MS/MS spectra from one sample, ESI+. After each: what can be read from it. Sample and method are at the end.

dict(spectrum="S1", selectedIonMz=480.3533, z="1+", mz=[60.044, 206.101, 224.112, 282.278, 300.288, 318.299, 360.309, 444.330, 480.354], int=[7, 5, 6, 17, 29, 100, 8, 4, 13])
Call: The ion is C24H50NO8+. Confidence 1.00. RT = 477 s.
Peak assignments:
- 60.044 C2H6NO+
- 206.101 C8H16NO5+
- 224.112 C8H18NO6+
- 282.278 C18H36NO+ loss of C6H14O7
- 300.288 C18H38NO2+ loss of C6H12O6
- 318.299 C18H40NO3+ loss of C6H10O5
- 360.309 C20H42NO4+ loss of C4H8O4
- 444.330 C24H46NO6+ loss of 2 H2O
- 480.354 precursor

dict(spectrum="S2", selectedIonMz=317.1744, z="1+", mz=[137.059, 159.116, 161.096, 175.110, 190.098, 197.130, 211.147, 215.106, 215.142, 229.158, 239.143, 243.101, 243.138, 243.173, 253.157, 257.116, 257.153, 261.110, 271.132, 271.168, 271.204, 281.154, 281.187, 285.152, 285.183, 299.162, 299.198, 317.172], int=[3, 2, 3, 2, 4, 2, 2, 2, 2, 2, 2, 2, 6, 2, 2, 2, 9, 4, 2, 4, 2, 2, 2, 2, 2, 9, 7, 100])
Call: The ion is C19H25O4+. Confidence 0.99. RT = 482 s.
Peak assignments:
- 137.059 C8H9O2+ loss of C11H16O2
- 159.116 C12H15+ loss of C7H10O4
- 161.096 C11H13O+ loss of C8H12O3
- 175.110 C12H15O+ loss of C7H10O3
- 190.098 C12H14O2+•
- 211.147 C16H19+ loss of C3H6O4
- 215.106 C14H15O2+ loss of C5H10O2
- 215.142 C15H19O+ loss of C4H6O3
- 229.158 C16H21O+ loss of C3H4O3
- 239.143 C17H19O+ loss of C2H6O3
- 243.101 C15H15O3+ loss of C4H10O
- 243.138 C16H19O2+ loss of C3H6O2
- 243.173 C17H23O+ loss of C2H2O3
- 253.157 C18H21O+ loss of CH2O2 + H2O
- 257.116 C16H17O3+ loss of C3H8O
- 257.153 C17H21O2+ loss of C2H4O2
- 271.132 C17H19O3+ loss of C2H6O
- 271.168 C18H23O2+ loss of CH2O2
- 299.162 C19H23O3+ loss of H2O
- 317.172 precursor

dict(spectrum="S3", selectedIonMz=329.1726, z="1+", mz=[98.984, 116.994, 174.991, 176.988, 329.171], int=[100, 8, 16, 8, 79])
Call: The ion is C18H26NaO4+. This ion alone may not settle the call. Confidence 0.90. RT = 488 s

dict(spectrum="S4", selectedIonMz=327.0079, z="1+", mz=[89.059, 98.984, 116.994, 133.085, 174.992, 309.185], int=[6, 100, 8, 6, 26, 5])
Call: The ion is C9H19Cl3O4P+. Confidence 0.98. RT = 489 s.
Structure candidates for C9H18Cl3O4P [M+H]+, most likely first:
- 28% Tris(1-chloro-2-propyl)phosphate, CC(CCl)OP(=O)(OC(C)CCl)OC(C)CCl
- 5% bis(1-chloropropan-2-yl) 2-chloropropyl phosphate, CC(Cl)COP(=O)(OC(C)CCl)OC(C)CCl
- 4% Tris(2-chloropropyl) phosphate, CC(Cl)COP(=O)(OCC(C)Cl)OCC(C)Cl
- 63% something else

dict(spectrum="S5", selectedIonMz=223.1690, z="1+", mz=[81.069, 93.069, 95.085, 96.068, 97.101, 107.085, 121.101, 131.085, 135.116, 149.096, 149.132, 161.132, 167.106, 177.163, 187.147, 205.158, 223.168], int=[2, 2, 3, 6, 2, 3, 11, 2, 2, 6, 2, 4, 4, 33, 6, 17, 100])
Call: Ion C14H23O2+, likely [M+H]+ of C14H22O2; structure open. Confidence 0.82. RT = 496 s.
Peak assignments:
- 81.069 C6H9+ loss of C8H14O2
- 93.069 C7H9+ loss of C7H14O2
- 95.085 C7H11+ loss of C7H12O2
- 97.101 C7H13+ loss of C7H10O2
- 107.085 C8H11+ loss of C6H12O2
- 121.101 C9H13+ loss of C5H10O2
- 135.116 C10H15+ loss of C4H8O2
- 149.096 C10H13O+ loss of C4H10O
- 149.132 C11H17+ loss of C3H6O2
- 161.132 C12H17+ loss of C2H6O2
- 167.106 C10H15O2+ loss of C4H8
- 177.163 C13H21+ loss of CH2O2
- 187.147 C14H19+ loss of 2 H2O
- 205.158 C14H21O+ loss of H2O
- 223.168 precursor

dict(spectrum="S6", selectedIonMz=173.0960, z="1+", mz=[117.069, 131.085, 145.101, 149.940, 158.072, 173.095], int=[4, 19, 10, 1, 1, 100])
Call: The ion is C12H13O+. Confidence 0.99. RT = 527 s.
Peak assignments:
- 117.069 C9H9+ loss of C3H4O
- 131.085 C10H11+ loss of C2H2O
- 145.101 C11H13+ loss of CO
- 173.095 precursor

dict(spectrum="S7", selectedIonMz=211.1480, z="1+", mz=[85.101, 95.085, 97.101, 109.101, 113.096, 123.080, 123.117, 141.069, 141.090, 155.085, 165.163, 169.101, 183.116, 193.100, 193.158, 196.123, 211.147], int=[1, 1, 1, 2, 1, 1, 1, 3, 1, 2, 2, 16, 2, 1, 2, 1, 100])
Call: The ion is C16H19+. Confidence 0.98. RT = 540 s.
Peak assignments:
- 85.101 C6H13+ loss of C10H6
- 95.085 C7H11+ loss of C9H8
- 97.101 C7H13+ loss of C9H6
- 109.101 C8H13+ loss of C8H6
- 123.117 C9H15+ loss of C7H4
- 141.069 C11H9+ loss of C5H10
- 155.085 C12H11+ loss of C4H8
- 169.101 C13H13+ loss of C3H6
- 183.116 C14H15+ loss of C2H4
- 211.147 precursor

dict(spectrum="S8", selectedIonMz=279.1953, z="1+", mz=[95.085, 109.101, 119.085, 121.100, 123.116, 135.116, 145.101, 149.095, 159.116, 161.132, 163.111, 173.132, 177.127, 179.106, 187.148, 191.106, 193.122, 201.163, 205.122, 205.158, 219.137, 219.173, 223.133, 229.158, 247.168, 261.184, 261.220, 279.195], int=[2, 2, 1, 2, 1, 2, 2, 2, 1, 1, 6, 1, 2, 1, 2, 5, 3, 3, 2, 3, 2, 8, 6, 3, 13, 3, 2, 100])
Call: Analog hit: Methyl jasmonate | CCC=CCC1C(=O)CCC1CC(=O)OC | [M+H]+ | delta +54.0470 | +C4H6. So [M+H]+ of C17H26O3. The formula is firmer than the structure. RT = 551 s.
Peak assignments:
- 95.085 C7H11+ loss of C10H16O3
- 109.101 C8H13+ loss of C9H14O3
- 119.085 C9H11+ loss of C8H16O3
- 121.100 C9H13+ loss of C8H14O3
- 123.116 C9H15+ loss of C8H12O3
- 135.116 C10H15+ loss of C7H12O3
- 145.101 C11H13+ loss of C6H14O3
- 149.095 C10H13O+ loss of C7H14O2
- 159.116 C12H15+ loss of C5H12O3
- 161.132 C12H17+ loss of C5H10O3
- 163.111 C11H15O+ loss of C6H12O2
- 173.132 C13H17+ loss of C4H10O3
- 177.127 C12H17O+ loss of C5H10O2
- 187.148 C14H19+ loss of C3H8O3
- 191.106 C12H15O2+ loss of C5H12O
- 193.122 C12H17O2+ loss of C5H10O
- 201.163 C15H21+ loss of C2H6O3
- 205.122 C13H17O2+ loss of C4H10O
- 205.158 C14H21O+ loss of C3H6O2
- 219.137 C14H19O2+ loss of C3H8O
- 219.173 C15H23O+ loss of C2H4O2
- 229.158 C16H21O+ loss of CH6O2
- 247.168 C16H23O2+ loss of CH4O
- 261.184 C17H25O2+ loss of H2O
- 279.195 precursor

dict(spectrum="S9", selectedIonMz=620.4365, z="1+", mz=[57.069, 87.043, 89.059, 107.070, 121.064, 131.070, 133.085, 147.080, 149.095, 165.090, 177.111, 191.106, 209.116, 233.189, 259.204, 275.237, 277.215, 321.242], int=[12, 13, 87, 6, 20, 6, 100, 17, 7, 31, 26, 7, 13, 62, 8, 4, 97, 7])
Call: Level 3: related to the [M+NH4]+ ion of Nonoxynol-9, CCCCCCCCCc1ccc(OCCOCCOCCOCCOCCOCCOCCOCCOCCO)cc1, with -CH2 (-14.0157 Da). So [M+NH4]+ of C32H58O10. Probably one CH2 fewer (demethylated form or lower homolog); the site is not known. The link is tentative. RT = 571 s.
Peak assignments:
- 57.069 C4H9+
- 87.043 C4H7O2+
- 89.059 C4H9O2+
- 107.070 C4H11O3+
- 121.064 C8H9O+
- 131.070 C6H11O3+
- 133.085 C6H13O3+
- 147.080 C10H11O+
- 149.095 C10H13O+
- 165.090 C10H13O2+
- 177.111 C8H17O4+
- 191.106 C12H15O2+
- 209.116 C12H17O3+
- 233.189 C16H25O+
- 259.204 C18H27O+
- 277.215 C18H29O2+
- 321.242 C20H33O3+

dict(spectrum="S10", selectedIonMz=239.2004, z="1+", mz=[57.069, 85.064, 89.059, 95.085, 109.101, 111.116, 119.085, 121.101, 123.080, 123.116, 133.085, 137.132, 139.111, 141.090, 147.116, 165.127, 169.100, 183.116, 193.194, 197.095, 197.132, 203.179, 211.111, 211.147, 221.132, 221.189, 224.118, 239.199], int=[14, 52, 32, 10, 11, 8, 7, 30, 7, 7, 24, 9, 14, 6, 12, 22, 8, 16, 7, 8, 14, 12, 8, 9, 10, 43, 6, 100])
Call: The ion is C15H27O2+. Confidence 1.00. RT = 571 s.
Peak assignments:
- 57.069 C4H9+ loss of C11H18O2
- 85.064 C5H9O+ loss of C10H18O
- 95.085 C7H11+ loss of C8H16O2
- 109.101 C8H13+ loss of C7H14O2
- 111.116 C8H15+ loss of C7H12O2
- 119.085 C9H11+ loss of C6H16O2
- 121.101 C9H13+ loss of C6H14O2
- 123.080 C8H11O+ loss of C7H16O
- 123.116 C9H15+ loss of C6H12O2
- 137.132 C10H17+ loss of C5H10O2
- 139.111 C9H15O+ loss of C6H12O
- 141.090 C8H13O2+ loss of C7H14
- 165.127 C11H17O+ loss of C4H10O
- 193.194 C14H25+ loss of CH2O2
- 203.179 C15H23+ loss of 2 H2O
- 221.189 C15H25O+ loss of H2O
- 239.199 precursor

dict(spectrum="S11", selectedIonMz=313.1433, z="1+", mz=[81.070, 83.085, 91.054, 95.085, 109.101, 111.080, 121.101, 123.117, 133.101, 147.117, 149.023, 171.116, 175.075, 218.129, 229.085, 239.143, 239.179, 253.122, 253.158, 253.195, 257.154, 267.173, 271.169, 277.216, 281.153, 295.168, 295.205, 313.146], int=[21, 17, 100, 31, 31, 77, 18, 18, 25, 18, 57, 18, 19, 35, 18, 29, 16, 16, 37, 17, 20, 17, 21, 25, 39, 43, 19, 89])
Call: The ion is C19H21O4+. Confidence 1.00. RT = 580 s.
Structure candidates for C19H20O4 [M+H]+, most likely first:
- 16% Benzyl butyl phthalate, CCCCOC(=O)c1ccccc1C(=O)OCc1ccccc1
- 84% something else
Peak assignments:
- 81.070 C6H9+
- 83.085 C6H11+
- 91.054 C7H7+
- 95.085 C7H11+
- 109.101 C8H13+
- 111.080 C7H11O+
- 121.101 C9H13+ loss of C10H8O4
- 123.117 C9H15+ loss of C10H6O4
- 133.101 C10H13+ loss of C9H8O4
- 147.117 C11H15+ loss of C8H6O4
- 149.023 C8H5O3+ loss of C11H16O
- 171.116 C13H15+ loss of C6H6O4
- 175.075 C11H11O2+ loss of C8H10O2
- 218.129 C14H18O2+•
- 229.085 C14H13O3+ loss of C5H8O

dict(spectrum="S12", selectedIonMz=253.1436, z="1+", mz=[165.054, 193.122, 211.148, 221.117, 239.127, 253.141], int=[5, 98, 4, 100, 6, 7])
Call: Ion C14H21O4+, likely [M+H]+ of C14H20O4; structure open. Confidence 0.97. RT = 582 s.
Structure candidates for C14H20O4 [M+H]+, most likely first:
- 9% COC(=O)CCC(=O)C1=C(C)C(=O)CCC1(C)C (in silico)
- 7% COC(=O)C1(C)CC2C(=O)CC1(C)C(=O)C2(C)C
- 84% something else
Peak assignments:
- 165.054 C9H9O3+ loss of C5H12O
- 193.122 C12H17O2+ loss of C2H4O2
- 221.117 C13H17O3+ loss of CH4O
- 239.127 C13H19O4+ loss of CH2
- 253.141 precursor

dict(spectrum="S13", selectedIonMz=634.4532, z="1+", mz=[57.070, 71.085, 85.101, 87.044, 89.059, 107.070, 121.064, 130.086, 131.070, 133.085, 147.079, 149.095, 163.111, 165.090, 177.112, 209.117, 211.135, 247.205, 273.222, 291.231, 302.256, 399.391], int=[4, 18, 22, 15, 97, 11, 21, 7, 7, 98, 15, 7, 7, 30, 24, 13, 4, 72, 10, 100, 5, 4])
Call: The ion is C33H64NO10+. Confidence 1.00. RT = 592 s.
Peak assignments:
- 57.070 C4H9+
- 71.085 C5H11+
- 85.101 C6H13+
- 87.044 C4H7O2+
- 89.059 C4H9O2+
- 107.070 C4H11O3+
- 121.064 C8H9O+
- 131.070 C6H11O3+
- 133.085 C6H13O3+
- 147.079 C10H11O+
- 149.095 C10H13O+
- 163.111 C11H15O+
- 165.090 C10H13O2+
- 177.112 C8H17O4+
- 209.117 C12H17O3+
- 247.205 C17H27O+
- 291.231 C19H31O2+

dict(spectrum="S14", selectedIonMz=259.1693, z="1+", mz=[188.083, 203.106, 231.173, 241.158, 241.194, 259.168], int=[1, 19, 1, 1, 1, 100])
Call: The ion is C17H23O2+. Confidence 0.99. RT = 599 s.
Peak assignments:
- 203.106 C13H15O2+ loss of C4H8
- 231.173 C16H23O+ loss of CO
- 241.158 C17H21O+ loss of H2O
- 259.168 precursor

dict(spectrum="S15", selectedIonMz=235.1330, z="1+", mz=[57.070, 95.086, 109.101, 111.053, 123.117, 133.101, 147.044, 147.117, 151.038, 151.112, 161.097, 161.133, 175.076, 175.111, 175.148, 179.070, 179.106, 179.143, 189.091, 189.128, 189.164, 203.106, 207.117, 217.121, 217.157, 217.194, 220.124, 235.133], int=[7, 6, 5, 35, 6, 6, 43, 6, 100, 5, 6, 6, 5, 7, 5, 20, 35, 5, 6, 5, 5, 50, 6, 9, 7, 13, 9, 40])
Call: The ion is C14H19O3+. Confidence 0.99. RT = 600 s.
Peak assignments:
- 57.070 C4H9+ loss of C10H10O3
- 95.086 C7H11+ loss of C7H8O3
- 109.101 C8H13+ loss of C6H6O3
- 123.117 C9H15+ loss of C5H4O3
- 133.101 C10H13+ loss of C4H6O3
- 147.044 C9H7O2+ loss of C5H12O
- 147.117 C11H15+ loss of C3H4O3
- 151.038 C8H7O3+ loss of C6H12
- 151.112 C10H15O+ loss of C4H4O2
- 161.133 C12H17+ loss of C2H2O3
- 175.076 C11H11O2+ loss of C3H8O
- 175.111 C12H15O+ loss of C2H4O2
- 179.070 C10H11O3+ loss of C4H8
- 179.106 C11H15O2+ loss of C3H4O
- 179.143 C12H19O+ loss of C2O2
- 203.106 C13H15O2+ loss of CH4O
- 217.121 C14H17O2+ loss of H2O
- 235.133 precursor

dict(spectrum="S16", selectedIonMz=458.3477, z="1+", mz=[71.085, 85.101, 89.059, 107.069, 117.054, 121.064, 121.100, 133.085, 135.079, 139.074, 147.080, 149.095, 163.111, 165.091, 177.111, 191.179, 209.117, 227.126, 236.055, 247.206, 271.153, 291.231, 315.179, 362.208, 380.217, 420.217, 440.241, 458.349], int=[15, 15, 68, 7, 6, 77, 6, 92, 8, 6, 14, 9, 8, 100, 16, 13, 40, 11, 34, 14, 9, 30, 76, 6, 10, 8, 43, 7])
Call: The ion is C25H48NO6+. Confidence 1.00. RT = 601 s.
Peak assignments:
- 71.085 C5H11+
- 85.101 C6H13+
- 107.069 C4H11O3+
- 117.054 C5H9O3+
- 121.064 C8H9O+
- 121.100 C9H13+
- 135.079 C9H11O+
- 139.074 C8H11O2+
- 147.080 C10H11O+
- 149.095 C10H13O+
- 163.111 C11H15O+
- 165.091 C10H13O2+
- 191.179 C14H23+
- 209.117 C12H17O3+
- 227.126 C12H19O4+
- 271.153 C14H23O5+ loss of C11H25NO
- 315.179 C16H27O6+ loss of C9H21N
- 458.349 precursor

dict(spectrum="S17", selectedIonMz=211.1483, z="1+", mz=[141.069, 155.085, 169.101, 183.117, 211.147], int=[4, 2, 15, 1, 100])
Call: The ion is C16H19+. Confidence 0.99. RT = 604 s.
Peak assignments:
- 141.069 C11H9+ loss of C5H10
- 155.085 C12H11+ loss of C4H8
- 169.101 C13H13+ loss of C3H6
- 183.117 C14H15+ loss of C2H4
- 211.147 precursor

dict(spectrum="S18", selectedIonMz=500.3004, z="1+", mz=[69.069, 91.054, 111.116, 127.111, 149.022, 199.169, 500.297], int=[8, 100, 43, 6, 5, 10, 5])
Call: Ion C29H42NO6+, likely [M+NH4]+ of C29H38O6; structure open. Confidence 0.92. RT = 625 s.
Peak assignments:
- 69.069 C5H9+
- 91.054 C7H7+
- 111.116 C8H15+
- 127.111 C8H15O+
- 149.022 C8H5O3+
- 199.169 C12H23O2+
- 500.297 precursor

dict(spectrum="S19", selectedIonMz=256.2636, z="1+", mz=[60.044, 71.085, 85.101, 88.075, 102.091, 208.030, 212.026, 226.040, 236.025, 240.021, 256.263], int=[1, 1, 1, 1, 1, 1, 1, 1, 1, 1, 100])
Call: The ion is C16H34NO+. Confidence 1.00. RT = 630 s.
Structure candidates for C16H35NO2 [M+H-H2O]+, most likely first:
- 30% Lauryldiethanolamine, CCCCCCCCCCCCN(CCO)CCO
- 70% something else
Peak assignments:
- 60.044 C2H6NO+ loss of C14H28
- 71.085 C5H11+ loss of C11H23NO
- 85.101 C6H13+ loss of C10H21NO
- 88.075 C4H10NO+ loss of C12H24
- 102.091 C5H12NO+ loss of C11H22
- 256.263 precursor

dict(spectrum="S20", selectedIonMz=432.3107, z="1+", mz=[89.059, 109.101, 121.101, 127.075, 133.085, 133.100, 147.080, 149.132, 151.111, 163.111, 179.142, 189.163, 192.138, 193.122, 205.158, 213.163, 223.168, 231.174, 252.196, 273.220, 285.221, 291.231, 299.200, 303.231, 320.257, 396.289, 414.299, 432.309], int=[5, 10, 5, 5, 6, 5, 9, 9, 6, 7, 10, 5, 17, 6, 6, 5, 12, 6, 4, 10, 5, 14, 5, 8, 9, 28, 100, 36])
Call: The ion is C26H42NO4+. Confidence 0.99. RT = 648 s.
Peak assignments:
- 109.101 C8H13+
- 121.101 C9H13+
- 127.075 C7H11O2+
- 133.100 C10H13+
- 147.080 C10H11O+
- 149.132 C11H17+
- 151.111 C10H15O+
- 163.111 C11H15O+
- 179.142 C12H19O+
- 189.163 C14H21+
- 192.138 C12H18NO+
- 193.122 C12H17O2+
- 205.158 C14H21O+
- 213.163 C16H21+
- 223.168 C14H23O2+
- 231.174 C16H23O+
- 273.220 C19H29O+ loss of C7H13NO3
- 285.221 C20H29O+ loss of C6H13NO3
- 291.231 C19H31O2+ loss of C7H11NO2
- 299.200 C20H27O2+ loss of C6H15NO2
- 303.231 C20H31O2+ loss of C6H11NO2
- 320.257 C20H34NO2+ loss of C6H8O2
- 396.289 C26H38NO2+ loss of 2 H2O
- 414.299 C26H40NO3+ loss of H2O
- 432.309 precursor

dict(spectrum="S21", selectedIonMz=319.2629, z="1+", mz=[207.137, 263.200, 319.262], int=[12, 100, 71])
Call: The ion is C21H35O2+. Confidence 0.96. RT = 657 s.
Peak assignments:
- 207.137 C13H19O2+ loss of C8H16
- 263.200 C17H27O2+ loss of C4H8
- 319.262 precursor

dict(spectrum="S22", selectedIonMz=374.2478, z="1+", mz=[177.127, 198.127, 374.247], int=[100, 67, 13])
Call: The ion is C26H32NO+. Likely class: Benzene and substituted derivatives. Confidence 0.98. RT = 657 s.
Peak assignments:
- 177.127 C12H17O+ loss of C14H15N
- 198.127 C14H16N+ loss of C12H16O
- 374.247 precursor

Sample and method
Source given for the study: environmental samples
Acquired on: LTQ Orbitrap Elite
Sample: setting: pier ocean water; method: LC-MS/MS positive mode, LTQ Orbitrap Elite; extract: PPL solid-phase extraction; latitude and longitude as deposited: 32.87 N, 117.26 W; material: seawater or river water
Data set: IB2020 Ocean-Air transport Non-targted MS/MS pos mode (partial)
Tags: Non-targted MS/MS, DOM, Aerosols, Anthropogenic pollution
